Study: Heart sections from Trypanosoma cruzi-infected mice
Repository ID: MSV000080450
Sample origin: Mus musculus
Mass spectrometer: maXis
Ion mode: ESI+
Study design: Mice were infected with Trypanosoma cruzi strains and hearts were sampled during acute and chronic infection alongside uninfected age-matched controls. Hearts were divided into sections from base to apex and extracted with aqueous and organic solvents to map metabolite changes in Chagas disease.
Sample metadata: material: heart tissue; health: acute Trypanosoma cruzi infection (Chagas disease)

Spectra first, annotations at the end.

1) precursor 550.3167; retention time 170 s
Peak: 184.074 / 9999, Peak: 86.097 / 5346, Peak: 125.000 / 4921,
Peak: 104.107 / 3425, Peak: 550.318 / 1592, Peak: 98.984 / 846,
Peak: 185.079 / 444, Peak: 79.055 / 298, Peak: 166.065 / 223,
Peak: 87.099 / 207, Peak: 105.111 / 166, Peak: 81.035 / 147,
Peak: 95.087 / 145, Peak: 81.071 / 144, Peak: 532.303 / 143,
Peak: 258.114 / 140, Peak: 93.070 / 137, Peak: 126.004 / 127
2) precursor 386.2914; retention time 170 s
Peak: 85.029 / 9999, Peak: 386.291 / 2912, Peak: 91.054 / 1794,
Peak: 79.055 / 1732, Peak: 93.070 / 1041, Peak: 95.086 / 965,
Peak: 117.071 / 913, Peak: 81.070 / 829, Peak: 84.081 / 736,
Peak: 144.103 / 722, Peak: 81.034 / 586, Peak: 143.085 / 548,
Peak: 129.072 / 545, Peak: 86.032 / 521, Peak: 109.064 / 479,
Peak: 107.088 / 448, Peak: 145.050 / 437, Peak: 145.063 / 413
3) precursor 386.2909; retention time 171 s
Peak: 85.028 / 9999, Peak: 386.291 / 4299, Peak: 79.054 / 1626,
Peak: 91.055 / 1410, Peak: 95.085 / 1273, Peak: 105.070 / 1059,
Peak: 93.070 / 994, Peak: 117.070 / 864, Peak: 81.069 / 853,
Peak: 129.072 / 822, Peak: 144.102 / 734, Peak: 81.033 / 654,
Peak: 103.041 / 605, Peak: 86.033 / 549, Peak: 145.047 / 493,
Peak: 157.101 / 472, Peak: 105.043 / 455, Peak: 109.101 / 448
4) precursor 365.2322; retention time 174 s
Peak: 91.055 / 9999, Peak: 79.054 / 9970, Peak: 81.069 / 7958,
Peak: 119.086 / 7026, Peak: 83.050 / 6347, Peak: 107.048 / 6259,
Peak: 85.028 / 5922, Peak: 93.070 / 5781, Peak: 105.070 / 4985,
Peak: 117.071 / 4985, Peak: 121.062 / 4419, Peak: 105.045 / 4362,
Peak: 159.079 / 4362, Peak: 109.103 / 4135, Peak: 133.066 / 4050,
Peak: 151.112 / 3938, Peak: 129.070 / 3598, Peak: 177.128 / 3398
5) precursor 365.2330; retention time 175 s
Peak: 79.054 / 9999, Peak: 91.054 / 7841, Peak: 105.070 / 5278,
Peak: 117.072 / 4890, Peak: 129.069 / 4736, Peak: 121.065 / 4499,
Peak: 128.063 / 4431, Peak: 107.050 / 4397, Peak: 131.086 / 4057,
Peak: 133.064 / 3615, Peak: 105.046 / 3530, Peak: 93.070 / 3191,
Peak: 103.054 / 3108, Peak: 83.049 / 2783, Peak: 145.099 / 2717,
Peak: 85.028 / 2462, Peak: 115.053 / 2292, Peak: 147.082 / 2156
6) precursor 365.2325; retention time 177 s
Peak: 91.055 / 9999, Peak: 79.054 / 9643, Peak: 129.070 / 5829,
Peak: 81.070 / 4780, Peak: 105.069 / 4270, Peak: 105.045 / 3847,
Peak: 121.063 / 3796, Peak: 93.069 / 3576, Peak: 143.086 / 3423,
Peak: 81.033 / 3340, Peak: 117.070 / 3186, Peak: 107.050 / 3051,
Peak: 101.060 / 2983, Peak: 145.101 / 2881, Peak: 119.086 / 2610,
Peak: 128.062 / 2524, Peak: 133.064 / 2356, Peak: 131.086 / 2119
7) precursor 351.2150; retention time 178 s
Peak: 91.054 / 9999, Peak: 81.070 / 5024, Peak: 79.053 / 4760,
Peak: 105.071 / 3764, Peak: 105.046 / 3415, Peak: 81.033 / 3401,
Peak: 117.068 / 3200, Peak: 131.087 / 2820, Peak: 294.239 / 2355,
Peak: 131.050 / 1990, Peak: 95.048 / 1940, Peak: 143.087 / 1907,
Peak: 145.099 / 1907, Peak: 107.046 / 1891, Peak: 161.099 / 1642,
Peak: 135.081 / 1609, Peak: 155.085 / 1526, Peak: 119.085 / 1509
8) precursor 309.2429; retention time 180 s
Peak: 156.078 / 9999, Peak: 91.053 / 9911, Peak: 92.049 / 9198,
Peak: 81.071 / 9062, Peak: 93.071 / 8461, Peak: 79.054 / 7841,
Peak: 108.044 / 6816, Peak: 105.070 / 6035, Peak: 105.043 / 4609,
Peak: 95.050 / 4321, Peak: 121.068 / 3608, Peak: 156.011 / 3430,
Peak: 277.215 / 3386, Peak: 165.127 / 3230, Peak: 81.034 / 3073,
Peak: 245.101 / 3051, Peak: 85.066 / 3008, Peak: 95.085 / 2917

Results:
1 (550.3167): The ion is C26H49NO9P+. Class: Glycerophospholipids.
2 (386.2914): [M+H]+ of CAR 14:1;O, C21H39NO5 (rule-based lipid annotation). The places of the oxygens and of any double bond are not determined.
3 (386.2909): Assigned ions: 85.028 C4H5O2+, 79.054 C6H7+. [M+H]+ of CAR 14:1;O, C21H39NO5 (rule-based lipid annotation). The places of the oxygens and of any double bond are not determined.
4 (365.2322): The ion is C21H33O5+.
5 (365.2330): Assigned ions: 129.069 C10H9+, 105.070 C8H9+, 91.054 C7H7+, 79.054 C6H7+. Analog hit: 13,14-dihydro-15-keto Prostaglandin D1 | CCCCCC(=O)CCC1C(=O)CC(O)C1CCCCCCC(=O)O | [M+H-H2O]+ | delta +27.9949 | +CO. 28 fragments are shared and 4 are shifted. Ion formula C21H33O5+. The scaffold is a hypothesis.
6 (365.2325): The ion is C21H33O5+.
7 (351.2150): The ion is C20H31O5+. Class: Fatty Acyls.
8 (309.2429): The ion is C19H33O3+.
